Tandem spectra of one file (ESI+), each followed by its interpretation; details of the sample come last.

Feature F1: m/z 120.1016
56.0498; 48 [C3H6N+]
57.0337; 4 [C3H5O+]
58.0654; 20 [C3H8N+]
74.0600; 100 [C3H8NO+]
84.0807; 11 [C5H10N+]
102.0548; 26
102.0912; 15 [C5H12NO+]
120.1017; 32 [C5H14NO2+ precursor]
Interpretation: Likely formula C5H13NO2 ([M+H]+, ion C5H14NO2+). Estimated probability 0.98. RT = 38 s.
Possible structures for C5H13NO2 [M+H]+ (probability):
2-(ethylamino)propane-1,1-diol, CCNC(C)C(O)O (0.35)
something else (0.65)

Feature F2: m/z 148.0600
84.0443; 100 [C4H6NO+]
88.0392; 8
102.0548; 40 [C4H8NO2+]
130.0498; 39 [C5H8NO3+]
148.0602; 12 [C5H10NO4+ precursor]
Interpretation: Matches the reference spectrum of glutamic acid. Formula C5H9NO4, ion [M+H]+, structure NC(CCC(=O)O)C(=O)O. Regioisomers cannot be ruled out by MS2. RT = 38 s

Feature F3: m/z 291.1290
60.0559; 10
70.0652; 18 [C4H8N+]
112.0869; 17 [C5H10N3+]
113.0710; 5
115.0865; 9
116.0706; 13 [C5H10NO2+]
134.0448; 6
158.0924; 9 [C6H12N3O2+]
175.1189; 100 [C6H15N4O2+]
186.0758; 5
210.0876; 6
213.0866; 7 [C9H13N2O4+]
214.0708; 8 [C9H12NO5+]
228.0979; 4 [C9H14N3O4+]
231.0956; 6
232.0813; 23 [C9H14NO6+]
238.0821; 7 [C10H12N3O4+]
245.1241; 7
256.0925; 10 [C10H14N3O5+]
274.1030; 5 [C10H16N3O6+]
291.1294; 82 [C10H19N4O6+ precursor]
Interpretation: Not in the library, but it fragments like 5-carbamimidamido-2-(3-carboxypropanoylamino)pentanoic acid (N=C(N)NCCCC(NC(=O)CCC(=O)O)C(=O)O) offset by +15.9949 = +O. Formula C10H18N4O6, [M+H]+. Suggests an extra oxygen (hydroxylated or oxidized form). The link is tentative. RT = 42 s

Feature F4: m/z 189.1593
60.0810; 45 [C3H10N+]
72.0808; 8 [C4H10N+]
84.0807; 60 [C5H10N+]
100.0755; 7 [C5H10NO+]
130.0862; 100 [C6H12NO2+]
189.1595; 77 [C9H21N2O2+ precursor]
Interpretation: Composition C9H21N2O2+; not identified further. Estimated probability 1.00. RT = 36 s

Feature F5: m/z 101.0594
55.0546; 100 [C4H7+]
56.0498; 48
57.0338; 6 [C3H5O+]
59.0494; 33 [C3H7O+]
72.0807; 6
82.0650; 4
83.0490; 15 [C5H7O+]
101.0597; 32 [C5H9O2+ precursor]
Interpretation: Likely formula C5H8O2 ([M+H]+, ion C5H9O2+). Estimated probability 0.98. RT = 43 s.
Possible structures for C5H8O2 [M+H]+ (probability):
5-valerolactone, O=C1CCCCO1 (0.22)
Gamma-Valerolactone, CC1CCC(=O)O1 (0.05)
something else (0.73)

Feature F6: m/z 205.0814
60.0810; 4 [C3H10N+]
70.0288; 68 [C3H4NO+]
72.0807; 8 [C4H10N+]
74.0236; 29 [C2H4NO2+]
76.0394; 4 [C2H6NO2+]
84.0444; 5 [C4H6NO+]
85.0283; 24 [C4H5O2+]
88.0393; 18 [C3H6NO2+]
90.0549; 100 [C3H8NO2+]
102.0548; 6 [C4H8NO2+]
113.0708; 7 [C5H9N2O+]
124.0393; 6 [C6H6NO2+]
130.0498; 8 [C5H8NO3+]
141.0658; 7 [C6H9N2O2+]
142.0495; 6 [C6H8NO3+]
145.0492; 4 [C6H9O4+]
148.0603; 5 [C5H10NO4+]
159.0764; 95 [C6H11N2O3+]
170.0446; 7 [C7H8NO4+]
187.0710; 6 [C7H11N2O4+]
205.0818; 20 [C7H13N2O5+ precursor]
Interpretation: Composition C7H13N2O5+; not identified further. Estimated probability 1.00. RT = 42 s

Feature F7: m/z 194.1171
58.0654; 11 [C3H8N+]
72.0808; 3 [C4H10N+]
105.0004; 5
135.0439; 27 [C8H7O2+]
146.0265; 1
148.0225; 2
149.0595; 1 [C9H9O2+]
158.0269; 2
164.9843; 5
165.9869; 2
177.0214; 2
194.1173; 100 [C11H16NO2+ precursor]
Interpretation: Likely formula C11H15NO2 ([M+H]+, ion C11H16NO2+). Estimated probability 0.96. RT = 44 s.
Possible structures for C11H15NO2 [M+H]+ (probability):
1,3-Benzodioxolylbutanamine, CCC(N)Cc1ccc2c(c1)OCO2 (0.10)
something else (0.90)

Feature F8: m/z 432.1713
86.0600; 19 [C4H8NO+]
101.0709; 8 [C4H9N2O+]
145.0607; 6 [C5H9N2O3+]
173.0557; 18 [C6H9N2O4+]
189.0868; 100 [C7H13N2O4+]
190.0819; 6 [C6H12N3O4+]
Interpretation: Likely formula C16H25N5O9 ([M+H]+, ion C16H26N5O9+). Estimated probability 0.95. RT = 43 s

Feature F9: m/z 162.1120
60.0810; 12 [C3H10N+]
85.0283; 2 [C4H5O2+]
102.0912; 3 [C5H12NO+]
103.0388; 14 [C4H7O3+]
162.1122; 100 [C7H16NO3+ precursor]
Interpretation: Composition C7H16NO3+; not identified further. Estimated probability 1.00. RT = 39 s

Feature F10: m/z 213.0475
98.0212; 22 [C2H5NNaO2+]
110.0712; 4
138.0159; 3 [C4H5NNaO3+]
140.0317; 4 [C4H7NNaO3+]
156.0266; 4 [C4H7NNaO4+]
165.0657; 1
168.0268; 7 [C5H7NNaO4+]
195.0372; 3 [C6H8N2NaO4+]
196.0217; 16 [C6H7NNaO5+]
213.0479; 100 [C6H10N2NaO5+ precursor]
Interpretation: Likely formula C6H10N2O5 ([M+Na]+, ion C6H10N2NaO5+). Estimated probability 0.99. RT = 39 s.
Possible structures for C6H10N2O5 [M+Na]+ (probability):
H-ASP(GLY-OH)-OH, NC(CC(=O)NCC(=O)O)C(=O)O (0.47)
NC(CC(=O)O)C(=O)NCC(=O)O (0.04)
something else (0.49)

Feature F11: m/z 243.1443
84.0443; 36 [C4H6NO+]
86.0599; 16 [C4H8NO+]
132.0653; 100 [C5H10NO3+]
180.1131; 5 [C9H14N3O+]
197.0917; 5 [C9H13N2O3+]
197.1393; 4 [C9H17N4O+]
225.0862; 5
243.1436; 5 [C10H19N4O3+ precursor]
Interpretation: Best ion formula, uncertain: C10H19N4O3+. Class: Carboxylic acids and derivatives. Estimated probability 0.54. RT = 41 s

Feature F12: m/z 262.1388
70.0288; 24 [C3H4NO+]
74.0236; 6 [C2H4NO2+]
84.0443; 22 [C4H6NO+]
84.0807; 45 [C5H10N+]
101.0708; 12 [C4H9N2O+]
102.0548; 6 [C4H8NO2+]
129.0657; 26 [C5H9N2O2+]
130.0498; 100 [C5H8NO3+]
130.0862; 12 [C6H12NO2+]
133.0607; 47 [C4H9N2O3+]
147.0763; 60 [C5H11N2O3+]
147.1127; 55 [C6H15N2O2+]
157.0470; 9
182.0447; 10
182.0809; 11 [C9H12NO3+]
185.0555; 8 [C7H9N2O4+]
198.1236; 10 [C9H16N3O2+]
199.0711; 8 [C8H11N2O4+]
199.1074; 53 [C9H15N2O3+]
210.0393; 6
216.1340; 8 [C9H18N3O3+]
217.0815; 13 [C8H13N2O5+]
228.0499; 9
243.0471; 7
244.1292; 6 [C10H18N3O4+]
245.0768; 7
245.1127; 12 [C10H17N2O5+]
262.1396; 23 [C10H20N3O5+ precursor]
Interpretation: Likely formula C10H19N3O5 ([M+H]+, ion C10H20N3O5+). Estimated probability 0.95. RT = 40 s

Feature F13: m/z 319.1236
70.0288; 21 [C3H4NO+]
76.0392; 14 [C2H6NO2+]
84.0444; 40 [C4H6NO+]
84.0807; 27 [C5H10N+]
86.0600; 61 [C4H8NO+]
101.0708; 24 [C4H9N2O+]
102.0548; 26 [C4H8NO2+]
127.0501; 44 [C5H7N2O2+]
129.0658; 21 [C5H9N2O2+]
130.0498; 63 [C5H8NO3+]
130.0861; 25 [C6H12NO2+]
133.0606; 49 [C4H9N2O3+]
145.0607; 38 [C5H9N2O3+]
147.0763; 100 [C5H11N2O3+]
147.1127; 45 [C6H15N2O2+]
159.0764; 19 [C6H11N2O3+]
170.0447; 17 [C7H8NO4+]
173.0556; 52 [C6H9N2O4+]
173.0919; 20 [C7H13N2O3+]
187.0711; 38 [C7H11N2O4+]
189.0869; 18 [C7H13N2O4+]
197.0917; 31 [C9H13N2O3+]
198.0859; 15
204.0977; 14 [C7H14N3O4+]
225.0866; 58 [C10H13N2O4+]
226.0869; 16
238.0823; 19 [C10H12N3O4+]
256.0931; 14 [C10H14N3O5+]
Interpretation: Likely formula C11H18N4O7 ([M+H]+, ion C11H19N4O7+). Estimated probability 0.99. RT = 41 s

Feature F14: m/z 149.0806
57.0338; 100 [C3H5O+]
59.0494; 9 [C3H7O+]
75.0440; 76 [C3H7O2+]
84.0443; 28
87.0440; 25 [C4H7O2+]
101.0597; 7 [C5H9O2+]
102.0549; 13
103.0227; 8
112.0280; 91
119.0701; 5 [C5H11O3+]
120.0115; 5
121.0334; 23
130.0499; 10
131.0702; 16 [C6H11O3+]
149.0812; 13 [C6H13O4+ precursor]
Interpretation: Composition C6H13O4+; not identified further. Estimated probability 0.99. RT = 43 s

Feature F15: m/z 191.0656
70.0288; 83 [C3H4NO+]
74.0236; 27 [C2H4NO2+]
76.0392; 85 [C2H6NO2+]
88.0392; 18 [C3H6NO2+]
110.0236; 7 [C5H4NO2+]
134.0447; 4 [C4H8NO4+]
145.0606; 100 [C5H9N2O3+]
156.0291; 5 [C6H6NO4+]
173.0557; 4 [C6H9N2O4+]
191.0659; 24 [C6H11N2O5+ precursor]
Interpretation: Composition C6H11N2O5+; not identified further. Estimated probability 1.00. RT = 38 s

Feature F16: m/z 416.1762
70.0288; 6 [C3H4NO+]
70.0652; 100 [C4H8N+]
84.0443; 13 [C4H6NO+]
84.0807; 6 [C5H10N+]
88.0393; 5 [C3H6NO2+]
101.0708; 46 [C4H9N2O+]
115.0867; 12 [C5H11N2O+]
116.0705; 21 [C5H10NO2+]
127.0501; 17 [C5H7N2O2+]
129.1022; 5 [C6H13N2O+]
141.1022; 13 [C7H13N2O+]
145.0608; 20 [C5H9N2O3+]
147.0763; 7 [C5H11N2O3+]
155.0451; 10 [C6H7N2O3+]
155.0812; 6 [C7H11N2O2+]
169.0971; 34 [C8H13N2O2+]
172.0713; 20 [C6H10N3O3+]
173.0557; 39 [C6H9N2O4+]
173.0920; 8 [C7H13N2O3+]
186.0875; 6 [C7H12N3O3+]
190.0819; 33 [C6H12N3O4+]
224.1028; 18 [C10H14N3O3+]
226.1192; 9 [C10H16N3O3+]
227.1023; 14 [C10H15N2O4+]
244.1290; 46 [C10H18N3O4+]
252.0976; 19 [C11H14N3O4+]
270.1079; 11 [C11H16N3O5+]
301.1137; 9 [C11H17N4O6+]
Interpretation: Likely formula C16H25N5O8 ([M+H]+, ion C16H26N5O8+). Estimated probability 0.99. RT = 44 s.
Possible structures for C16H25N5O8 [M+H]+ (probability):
NC(=O)CCC(NC(=O)CNC(=O)C(N)CC(=O)O)C(=O)N1CCCC1C(=O)O (in silico) (0.07)
NCC(=O)NC(CC(=O)O)C(=O)NC(CCC(N)=O)C(=O)N1CCCC1C(=O)O (in silico) (0.03)
something else (0.90)

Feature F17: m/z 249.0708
70.0288; 80 [C3H4NO+]
74.0236; 33 [C2H4NO2+]
74.0600; 35
84.0443; 17
84.0807; 19 [C5H10N+]
86.0599; 11
88.0392; 67 [C3H6NO2+]
98.0599; 6 [C5H8NO+]
102.0548; 10
110.0713; 14
116.0341; 30 [C4H6NO3+]
116.0705; 8 [C5H10NO2+]
120.0654; 27 [C4H10NO3+]
130.0498; 15 [C5H8NO3+]
134.0446; 100 [C4H8NO4+]
142.0862; 11
145.0607; 6
146.0811; 17
148.0603; 21
156.0767; 8
174.9751; 6
185.0557; 13 [C7H9N2O4+]
185.0919; 9
189.0871; 7
195.0879; 11
203.0659; 16 [C7H11N2O5+]
213.0861; 9
231.0988; 9
Interpretation: Level 3: C8H12N2O7 | [M+H]+ | Aspartyl-Aspartate or isomer | NC(CC(=O)O)C(=O)NC(CC(=O)O)C(=O)O. RT = 41 s

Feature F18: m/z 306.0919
70.0288; 48 [C3H4NO+]
70.0651; 19 [C4H8N+]
74.0600; 51 [C3H8NO+]
84.0443; 32 [C4H6NO+]
84.0808; 29 [C5H10N+]
88.0393; 30 [C3H6NO2+]
98.0599; 26 [C5H8NO+]
102.0548; 22 [C4H8NO2+]
116.0705; 21 [C5H10NO2+]
120.0654; 31 [C4H10NO3+]
127.0501; 58 [C5H7N2O2+]
130.0498; 28 [C5H8NO3+]
134.0446; 69 [C4H8NO4+]
141.0658; 24 [C6H9N2O2+]
143.0814; 39 [C6H11N2O2+]
144.0654; 26 [C6H10NO3+]
145.0606; 92 [C5H9N2O3+]
159.0763; 91 [C6H11N2O3+]
171.0762; 100 [C7H11N2O3+]
173.0555; 60 [C6H9N2O4+]
173.0918; 37 [C7H13N2O3+]
185.0554; 19 [C7H9N2O4+]
187.0705; 22 [C7H11N2O4+]
189.0869; 57 [C7H13N2O4+]
191.0659; 36 [C6H11N2O5+]
205.0818; 22 [C7H13N2O5+]
215.1024; 81 [C9H15N2O4+]
217.0817; 32 [C8H13N2O5+]
Interpretation: Likely formula C10H15N3O8 ([M+H]+, ion C10H16N3O8+). Estimated probability 0.99. RT = 42 s.
Possible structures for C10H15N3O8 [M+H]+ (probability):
Asp-Gly-Asp, NC(CC(=O)O)C(=O)NCC(=O)NC(CC(=O)O)C(=O)O (0.07)
Gly-Asp-Asp, NCC(=O)NC(CC(=O)O)C(=O)NC(CC(=O)O)C(=O)O (0.05)
something else (0.88)

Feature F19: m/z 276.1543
84.0443; 19 [C4H6NO+]
84.0806; 66 [C5H10N+]
86.0599; 16 [C4H8NO+]
129.0656; 4 [C5H9N2O2+]
129.1020; 10 [C6H13N2O+]
130.0497; 22 [C5H8NO3+]
130.0860; 100 [C6H12NO2+]
143.0813; 5 [C6H11N2O2+]
147.1125; 64 [C6H15N2O2+]
167.1176; 14 [C9H15N2O+]
171.0761; 5 [C7H11N2O3+]
189.0866; 10 [C7H13N2O4+]
213.1228; 19 [C10H17N2O3+]
241.0814; 8
258.1076; 7
258.1441; 6 [C11H20N3O4+]
259.1283; 17 [C11H19N2O5+]
276.1545; 6 [C11H22N3O5+ precursor]
Interpretation: Likely formula C11H21N3O5 ([M+H]+, ion C11H22N3O5+). Estimated probability 0.96. RT = 41 s.
Possible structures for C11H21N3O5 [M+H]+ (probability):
gamma-Glutamyllysine, NCCCCC(NC(=O)CCC(N)C(=O)O)C(=O)O (0.43)
NC(CCCCNC(=O)CCC(N)C(=O)O)C(=O)O (0.36)
something else (0.21)

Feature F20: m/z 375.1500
70.0651; 6 [C4H8N+]
84.0807; 7 [C5H10N+]
86.0600; 14 [C4H8NO+]
86.0964; 5 [C5H12N+]
129.1022; 6 [C6H13N2O+]
130.0861; 5 [C6H12NO2+]
132.0654; 100 [C5H10NO3+]
145.0607; 12 [C5H9N2O3+]
147.1126; 9 [C6H15N2O2+]
171.0763; 4 [C7H11N2O3+]
173.0556; 62 [C6H9N2O4+]
189.0870; 6 [C7H13N2O4+]
199.0710; 17 [C8H11N2O4+]
203.1026; 11 [C8H15N2O4+]
216.0974; 7 [C8H14N3O4+]
244.0926; 5 [C9H14N3O5+]
262.1391; 6 [C10H20N3O5+]
Interpretation: Likely formula C14H22N4O8 ([M+H]+, ion C14H23N4O8+). Estimated probability 0.99. RT = 43 s

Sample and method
Species: Nasua nasua
Acquired on: Q Exactive
Extract: 50% methanol
Method: LC-MS/MS, Q Exactive, DDA
Material: feces
Data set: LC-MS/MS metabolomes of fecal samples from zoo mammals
